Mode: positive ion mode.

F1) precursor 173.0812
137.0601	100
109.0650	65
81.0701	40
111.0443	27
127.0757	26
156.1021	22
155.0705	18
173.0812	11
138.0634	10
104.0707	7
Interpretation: Composition C8H13O4+; not identified further. Estimated probability 1.00. Elutes at 1.5 min.
Fragment ions: 81.0701 C6H9+ loss of C2H4O4; 109.0650 C7H9O+ loss of CH2O2 + H2O; 111.0443 C6H7O2+ loss of C2H6O2; 127.0757 C7H11O2+ loss of CH2O2; 137.0601 C8H9O2+ loss of 2 H2O; 155.0705 C8H11O3+ loss of H2O; 173.0812 precursor

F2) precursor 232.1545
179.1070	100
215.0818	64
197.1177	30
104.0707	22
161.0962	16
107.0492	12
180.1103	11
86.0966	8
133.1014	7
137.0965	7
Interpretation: Composition C11H22NO4+; not identified further. Estimated probability 1.00. Elutes at 1.9 min.
Fragment ions: 107.0492 C7H7O+; 133.1014 C10H13+ loss of CH9NO4; 137.0965 C9H13O+ loss of C2H9NO3; 161.0962 C11H13O+ loss of H9NO3; 179.1070 C11H15O2+ loss of 2 H2O + NH3; 197.1177 C11H17O3+ loss of H2O + NH3

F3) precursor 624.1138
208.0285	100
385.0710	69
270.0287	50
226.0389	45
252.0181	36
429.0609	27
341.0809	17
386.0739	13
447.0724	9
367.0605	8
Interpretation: Not annotated. Elutes at 2.0 min.

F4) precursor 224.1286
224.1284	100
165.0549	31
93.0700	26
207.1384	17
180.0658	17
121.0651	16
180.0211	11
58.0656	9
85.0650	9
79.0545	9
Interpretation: Composition C12H18NO3+; not identified further. Estimated probability 0.98. Elutes at 2.1 min.
Fragment ions: 58.0656 C3H8N+; 79.0545 C6H7+; 85.0650 C5H9O+; 93.0700 C7H9+; 121.0651 C8H9O+; 165.0549 C9H9O3+ loss of C3H9N; 180.0658 C9H10NO3+ loss of C3H8; 224.1284 precursor

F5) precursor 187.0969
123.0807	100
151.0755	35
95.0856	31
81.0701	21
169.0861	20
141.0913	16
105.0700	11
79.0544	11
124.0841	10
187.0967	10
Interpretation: Level 3: related to the [M+H]+ ion of Azelaic acid, O=C(O)CCCCCCCC(=O)O, with -H2 (-2.0157 Da). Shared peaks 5, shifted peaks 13. Likely C9H14O4, observed as [M+H]+. Treat the relationship as a lead only. Elutes at 1.8 min.
Fragment ions: 79.0544 C6H7+; 81.0701 C6H9+; 95.0856 C7H11+ loss of C2H4O4; 105.0700 C8H9+ loss of CH6O4; 123.0807 C8H11O+ loss of CH2O2 + H2O; 141.0913 C8H13O2+ loss of CH2O2; 151.0755 C9H11O2+ loss of 2 H2O; 169.0861 C9H13O3+ loss of H2O; 187.0967 precursor

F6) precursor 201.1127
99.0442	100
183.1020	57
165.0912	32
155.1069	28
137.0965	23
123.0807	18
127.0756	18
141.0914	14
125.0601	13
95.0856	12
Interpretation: Composition C10H17O4+; not identified further. Estimated probability 1.00. Elutes at 1.8 min.
Fragment ions: 95.0856 C7H11+; 99.0442 C5H7O2+; 123.0807 C8H11O+ loss of C2H6O3; 125.0601 C7H9O2+ loss of C3H8O2; 127.0756 C7H11O2+ loss of C3H6O2; 137.0965 C9H13O+ loss of CH2O2 + H2O; 141.0914 C8H13O2+ loss of C2H4O2; 155.1069 C9H15O2+ loss of CH2O2; 165.0912 C10H13O2+ loss of 2 H2O; 183.1020 C10H15O3+ loss of H2O

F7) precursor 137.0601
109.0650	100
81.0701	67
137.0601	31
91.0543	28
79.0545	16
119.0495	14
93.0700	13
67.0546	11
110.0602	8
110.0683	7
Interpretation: Composition C8H9O2+; not identified further. Estimated probability 1.00. Elutes at 1.5 min.
Fragment ions: 67.0546 C5H7+ loss of C3H2O2; 79.0545 C6H7+ loss of C2H2O2; 81.0701 C6H9+ loss of C2O2; 91.0543 C7H7+ loss of CH2O2; 93.0700 C7H9+ loss of CO2; 109.0650 C7H9O+ loss of CO; 119.0495 C8H7O+ loss of H2O; 137.0601 precursor

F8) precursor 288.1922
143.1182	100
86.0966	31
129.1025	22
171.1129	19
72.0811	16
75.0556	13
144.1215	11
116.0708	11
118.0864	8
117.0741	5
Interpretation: C13H26N3O4+; most likely C13H25N3O4 as [M+H]+. No structure assigned. Estimated probability 0.98. Elutes at 2.0 min.
Structure candidates for C13H25N3O4 [M+H]+, most likely first: 23% Gly-Ile-Val, CCC(C)C(NC(=O)CN)C(=O)NC(C(=O)O)C(C)C; 7% Gly-Leu-Val, CC(C)CC(NC(=O)CN)C(=O)NC(C(=O)O)C(C)C; 70% none of these
Fragment ions: 72.0811 C4H10N+; 75.0556 C2H7N2O+; 86.0966 C5H12N+; 116.0708 C5H10NO2+; 118.0864 C5H12NO2+; 129.1025 C6H13N2O+; 143.1182 C7H15N2O+; 171.1129 C8H15N2O2+

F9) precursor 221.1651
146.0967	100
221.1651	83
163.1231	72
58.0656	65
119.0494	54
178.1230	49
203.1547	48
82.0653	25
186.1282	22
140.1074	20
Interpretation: C13H21N2O+; most likely C13H20N2O as [M+H]+. No structure assigned. Estimated probability 0.80. Elutes at 2.0 min.
Fragment ions: 58.0656 C3H8N+; 82.0653 C5H8N+; 119.0494 C8H7O+; 140.1074 C8H14NO+ loss of C5H7N; 146.0967 C10H12N+ loss of C3H9NO; 163.1231 C10H15N2+ loss of C3H6O; 178.1230 C11H16NO+ loss of C2H5N; 186.1282 C13H16N+ loss of H2O + NH3; 203.1547 C13H19N2+ loss of H2O; 221.1651 precursor

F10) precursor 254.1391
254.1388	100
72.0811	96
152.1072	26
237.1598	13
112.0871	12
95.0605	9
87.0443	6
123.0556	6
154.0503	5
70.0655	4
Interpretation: Composition C13H20NO4+; not identified further. Estimated probability 0.90. Elutes at 1.6 min.
Structure candidates for C13H19NO4 [M+H]+, most likely first: 10% 4-[2-(dimethylamino)ethoxy]-3,5-dimethoxybenzaldehyde, COc1cc(C=O)cc(OC)c1OCCN(C)C; 90% none of these
Fragment ions: 70.0655 C4H8N+; 72.0811 C4H10N+; 87.0443 C4H7O2+; 152.1072 C9H14NO+; 154.0503 C7H8NO3+; 254.1388 precursor

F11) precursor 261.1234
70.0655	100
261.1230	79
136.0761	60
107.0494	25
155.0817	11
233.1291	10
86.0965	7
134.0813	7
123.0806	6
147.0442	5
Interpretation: Level 3: C14H16N2O3 | [M+H]+ | cyclo(tyrosyl-prolyl) or isomer | O=C1C(Cc2ccc(O)cc2)N=C(O)C2CCCN12. Elutes at 1.6 min.
Fragment ions: 70.0655 C4H8N+; 107.0494 C7H7O+; 136.0761 C8H10NO+; 147.0442 C9H7O2+; 155.0817 C7H11N2O2+; 233.1291 C13H17N2O2+ loss of CO; 261.1230 precursor

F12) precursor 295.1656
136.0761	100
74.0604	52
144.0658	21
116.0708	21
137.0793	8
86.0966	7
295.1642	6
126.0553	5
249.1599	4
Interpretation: Level 3: C15H22N2O4 | [M+H]+ | H-Tyr-Leu-OH or isomer | c1(CC(N)C(=O)NC(CC(C)C)C(=O)O)ccc(O)cc1 The isomer H-Tyr-Ile-OH (CCC(C)C(NC(=O)C(N)Cc1ccc(O)cc1)C(=O)O) fits about as well. Elutes at 1.7 min.
Fragment ions: 86.0966 C5H12N+; 136.0761 C8H10NO+; 249.1599 C14H21N2O2+ loss of CH2O2; 295.1642 precursor

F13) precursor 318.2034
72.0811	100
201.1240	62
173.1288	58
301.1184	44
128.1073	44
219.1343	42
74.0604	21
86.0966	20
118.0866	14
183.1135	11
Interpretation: C14H28N3O5+; most likely C14H27N3O5 as [M+H]+. No structure assigned. Estimated probability 0.97. Elutes at 1.5 min.
Structure candidates for C14H27N3O5 [M+H]+, most likely first: 49% Val-Thr-Val, CC(C)C(N)C(=O)NC(C(=O)NC(C(=O)O)C(C)C)C(C)O; 51% none of these
Fragment ions: 72.0811 C4H10N+; 74.0604 C3H8NO+; 86.0966 C5H12N+; 118.0866 C5H12NO2+; 128.1073 C7H14NO+; 173.1288 C8H17N2O2+; 183.1135 C9H15N2O2+; 201.1240 C9H17N2O3+; 219.1343 C9H19N2O4+ loss of C5H9NO

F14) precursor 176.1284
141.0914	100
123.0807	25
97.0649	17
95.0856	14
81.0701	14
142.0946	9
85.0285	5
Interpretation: C8H18NO3+; most likely C8H14O3 as [M+NH4]+. No structure assigned. Estimated probability 0.92. Elutes at 1.5 min.
Fragment ions: 81.0701 C6H9+ loss of C2H9NO3; 85.0285 C4H5O2+ loss of C4H13NO; 95.0856 C7H11+ loss of CH7NO3; 97.0649 C6H9O+ loss of C2H9NO2; 123.0807 C8H11O+ loss of 2 H2O + NH3; 141.0914 C8H13O2+ loss of H2O + NH3

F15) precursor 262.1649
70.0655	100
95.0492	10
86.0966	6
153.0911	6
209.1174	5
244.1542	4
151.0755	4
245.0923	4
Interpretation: Composition C12H24NO5+; not identified further. Estimated probability 0.91. Elutes at 1.5 min.
Fragment ions: 70.0655 C4H8N+; 86.0966 C5H12N+; 95.0492 C6H7O+; 151.0755 C9H11O2+; 153.0911 C9H13O2+; 209.1174 C12H17O3+ loss of 2 H2O + NH3; 244.1542 C12H22NO4+ loss of H2O

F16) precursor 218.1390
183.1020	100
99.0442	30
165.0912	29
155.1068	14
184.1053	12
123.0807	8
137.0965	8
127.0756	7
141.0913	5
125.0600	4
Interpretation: C10H20NO4+; most likely C10H16O4 as [M+NH4]+. No structure assigned. Estimated probability 0.99. Elutes at 1.8 min.
Structure candidates for C10H16O4 [M+NH4]+, most likely first: 18% 6,9-dioxo-decanoic acid, CC(=O)CCC(=O)CCCCC(=O)O; 82% none of these
Fragment ions: 99.0442 C5H7O2+; 123.0807 C8H11O+ loss of C2H9NO3; 125.0600 C7H9O2+ loss of C3H11NO2; 127.0756 C7H11O2+ loss of C3H9NO2; 137.0965 C9H13O+ loss of CH7NO3; 141.0913 C8H13O2+ loss of C2H7NO2; 155.1068 C9H15O2+ loss of CH5NO2; 165.0912 C10H13O2+ loss of 2 H2O + NH3; 183.1020 C10H15O3+ loss of H2O + NH3

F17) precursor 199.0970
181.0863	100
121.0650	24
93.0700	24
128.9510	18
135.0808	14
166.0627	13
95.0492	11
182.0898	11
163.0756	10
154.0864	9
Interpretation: C10H15O4+; most likely C10H14O4 as [M+H]+. No structure assigned. Estimated probability 0.91. Elutes at 1.6 min.
Fragment ions: 93.0700 C7H9+; 95.0492 C6H7O+; 121.0650 C8H9O+ loss of C2H6O3; 135.0808 C9H11O+ loss of CH2O2 + H2O; 163.0756 C10H11O2+ loss of 2 H2O; 166.0627 C9H10O3+•; 181.0863 C10H13O3+ loss of H2O

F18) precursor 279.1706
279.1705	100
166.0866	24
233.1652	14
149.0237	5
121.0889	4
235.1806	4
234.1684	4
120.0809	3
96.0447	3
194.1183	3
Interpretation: C15H23N2O3+; most likely C15H22N2O3 as [M+H]+. No structure assigned. Estimated probability 0.83. Elutes at 1.7 min.
Fragment ions: 96.0447 C5H6NO+; 120.0809 C8H10N+; 121.0889 C8H11N+•; 149.0237 C8H5O3+; 166.0866 C9H12NO2+; 194.1183 C11H16NO2+ loss of C4H7NO; 233.1652 C14H21N2O+ loss of CH2O2; 235.1806 C14H23N2O+ loss of CO2; 279.1705 precursor

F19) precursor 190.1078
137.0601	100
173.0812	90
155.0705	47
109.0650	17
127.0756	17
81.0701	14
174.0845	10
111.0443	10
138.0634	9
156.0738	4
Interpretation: Composition C8H16NO4+; not identified further. Estimated probability 1.00. Elutes at 1.5 min.
Fragment ions: 81.0701 C6H9+; 109.0650 C7H9O+ loss of CH7NO3; 111.0443 C6H7O2+ loss of C2H9NO2; 127.0756 C7H11O2+ loss of CH5NO2; 137.0601 C8H9O2+ loss of 2 H2O + NH3; 155.0705 C8H11O3+ loss of H2O + NH3; 173.0812 C8H13O4+ loss of NH3

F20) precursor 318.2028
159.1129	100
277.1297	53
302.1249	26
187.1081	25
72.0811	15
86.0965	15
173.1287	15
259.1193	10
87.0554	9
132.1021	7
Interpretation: C14H28N3O5+; most likely C14H27N3O5 as [M+H]+. No structure assigned. Estimated probability 0.98. Elutes at 2.1 min.
Structure candidates for C14H27N3O5 [M+H]+, most likely first: 6% Ser-Val-Leu, CC(C)CC(NC(=O)C(NC(=O)C(N)CO)C(C)C)C(=O)O; 6% Ser-Val-Ile, CCC(C)C(NC(=O)C(NC(=O)C(N)CO)C(C)C)C(=O)O; 88% none of these
Fragment ions: 72.0811 C4H10N+; 86.0965 C5H12N+; 87.0554 C3H7N2O+; 132.1021 C6H14NO2+; 159.1129 C7H15N2O2+; 173.1287 C8H17N2O2+; 187.1081 C8H15N2O3+

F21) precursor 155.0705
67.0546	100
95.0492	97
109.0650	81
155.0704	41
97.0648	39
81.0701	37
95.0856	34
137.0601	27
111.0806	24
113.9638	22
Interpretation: Composition C8H11O3+; not identified further. Estimated probability 1.00. Elutes at 1.5 min.
Fragment ions: 67.0546 C5H7+ loss of C3H4O3; 81.0701 C6H9+ loss of C2H2O3; 95.0492 C6H7O+ loss of C2H4O2; 97.0648 C6H9O+ loss of C2H2O2; 109.0650 C7H9O+ loss of CH2O2; 111.0806 C7H11O+ loss of CO2; 137.0601 C8H9O2+ loss of H2O; 155.0704 precursor

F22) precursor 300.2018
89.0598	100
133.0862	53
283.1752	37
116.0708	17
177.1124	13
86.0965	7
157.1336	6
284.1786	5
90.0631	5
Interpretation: C12H26O7, seen as [M+NH4]+; assigned to Hexaethylene glycol, OCCOCCOCCOCCOCCOCCO. Estimated probability 0.98. Elutes at 1.9 min.
Structure candidates for C12H26O7 [M+NH4]+, most likely first: 98% Hexaethylene glycol, OCCOCCOCCOCCOCCOCCO; 2% none of these
Fragment ions: 89.0598 C4H9O2+ (piece *CCOCCO); 133.0862 C6H13O3+ (piece *CCOCCOCCO); 283.1752 C12H27O7+ loss of NH3

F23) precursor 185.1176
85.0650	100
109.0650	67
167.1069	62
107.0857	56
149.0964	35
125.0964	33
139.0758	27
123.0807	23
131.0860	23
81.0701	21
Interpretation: Composition C10H17O3+; not identified further. Estimated probability 0.99. Elutes at 1.5 min.
Fragment ions: 81.0701 C6H9+; 85.0650 C5H9O+; 107.0857 C8H11+ loss of C2H6O3; 109.0650 C7H9O+ loss of C3H8O2; 123.0807 C8H11O+ loss of C2H6O2; 125.0964 C8H13O+ loss of C2H4O2; 131.0860 C10H11+ loss of 3 H2O; 139.0758 C8H11O2+ loss of C2H6O; 149.0964 C10H13O+ loss of 2 H2O; 167.1069 C10H15O2+ loss of H2O

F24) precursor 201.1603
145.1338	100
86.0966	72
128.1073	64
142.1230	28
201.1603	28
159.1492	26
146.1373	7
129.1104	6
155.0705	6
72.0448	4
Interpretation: Level 2: C10H20N2O2 | [M+H]+ | CCC(=O)NCCCCCNC(C)=O. Elutes at 1.4 min.
Fragment ions: 72.0448 C3H6NO+; 86.0966 C5H12N+; 128.1073 C7H14NO+ loss of C3H7NO; 142.1230 C8H16NO+ (piece *CCCCCNC(=O)CC); 145.1338 C7H17N2O+ (piece *NCCCCCNC(C)=O); 159.1492 C8H19N2O+ loss of C2H2O; 201.1603 precursor

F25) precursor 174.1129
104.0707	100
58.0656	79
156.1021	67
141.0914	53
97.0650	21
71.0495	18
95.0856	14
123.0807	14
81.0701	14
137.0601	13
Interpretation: C8H16NO3+; most likely C8H15NO3 as [M+H]+. No structure assigned. Estimated probability 0.84. Elutes at 1.6 min.
Fragment ions: 58.0656 C3H8N+; 71.0495 C4H7O+; 81.0701 C6H9+ loss of C2H7NO3; 95.0856 C7H11+ loss of CH5NO3; 97.0650 C6H9O+ loss of C2H7NO2; 104.0707 C4H10NO2+ loss of C4H6O; 156.1021 C8H14NO2+ loss of H2O

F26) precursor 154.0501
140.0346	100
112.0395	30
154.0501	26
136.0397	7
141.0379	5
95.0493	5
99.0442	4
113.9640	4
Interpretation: C7H8NO3+; most likely C7H7NO3 as [M+H]+. No structure assigned. Estimated probability 0.99. Elutes at 1.8 min.
Fragment ions: 95.0493 C6H7O+ loss of CHNO2; 99.0442 C5H7O2+ loss of C2HNO; 112.0395 C5H6NO2+ loss of C2H2O; 136.0397 C7H6NO2+ loss of H2O; 140.0346 C6H6NO3+ loss of CH2; 154.0501 precursor

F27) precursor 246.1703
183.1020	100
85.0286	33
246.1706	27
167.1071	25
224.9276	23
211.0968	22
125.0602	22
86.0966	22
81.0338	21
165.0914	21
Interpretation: Composition C12H24NO4+; not identified further. Estimated probability 0.97. Elutes at 1.7 min.
Fragment ions: 81.0338 C5H5O+; 85.0286 C4H5O2+; 86.0966 C5H12N+; 125.0602 C7H9O2+; 165.0914 C10H13O2+ loss of C2H11NO2; 167.1071 C10H15O2+ loss of C2H9NO2; 183.1020 C10H15O3+ loss of C2H9NO; 246.1706 precursor

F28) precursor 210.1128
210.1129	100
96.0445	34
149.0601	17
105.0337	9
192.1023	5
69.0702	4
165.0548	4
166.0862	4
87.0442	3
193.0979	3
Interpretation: Composition C11H16NO3+; not identified further. Estimated probability 0.98. Elutes at 1.7 min.
Fragment ions: 69.0702 C5H9+; 87.0442 C4H7O2+; 96.0445 C5H6NO+; 105.0337 C7H5O+; 149.0601 C9H9O2+ loss of C2H7NO; 165.0548 C9H9O3+ loss of C2H7N; 166.0862 C9H12NO2+ loss of C2H4O; 192.1023 C11H14NO2+ loss of H2O; 210.1129 precursor

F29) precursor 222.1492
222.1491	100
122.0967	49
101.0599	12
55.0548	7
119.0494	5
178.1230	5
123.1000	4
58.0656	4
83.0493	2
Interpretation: Composition C13H20NO2+; not identified further. Estimated probability 0.93. Elutes at 1.5 min.
Fragment ions: 55.0548 C4H7+; 58.0656 C3H8N+; 83.0493 C5H7O+; 101.0599 C5H9O2+; 119.0494 C8H7O+; 122.0967 C8H12N+; 178.1230 C11H16NO+ loss of C2H4O; 222.1491 precursor

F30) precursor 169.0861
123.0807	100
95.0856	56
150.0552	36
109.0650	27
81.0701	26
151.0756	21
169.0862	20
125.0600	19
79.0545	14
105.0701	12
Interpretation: Composition C9H13O3+; not identified further. Estimated probability 1.00. Elutes at 1.8 min.
Fragment ions: 79.0545 C6H7+ loss of C3H6O3; 81.0701 C6H9+ loss of C3H4O3; 95.0856 C7H11+ loss of C2H2O3; 105.0701 C8H9+ loss of CH2O2 + H2O; 109.0650 C7H9O+ loss of C2H4O2; 123.0807 C8H11O+ loss of CH2O2; 125.0600 C7H9O2+ loss of C2H4O; 151.0756 C9H11O2+ loss of H2O; 169.0862 precursor

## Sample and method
Organism or sample type: Homo sapiens
MS platform: Q Exactive
Study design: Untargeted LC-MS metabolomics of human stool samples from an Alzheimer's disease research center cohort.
Sample metadata: material: stool
Dataset: U19 Stanford ADRC Samples
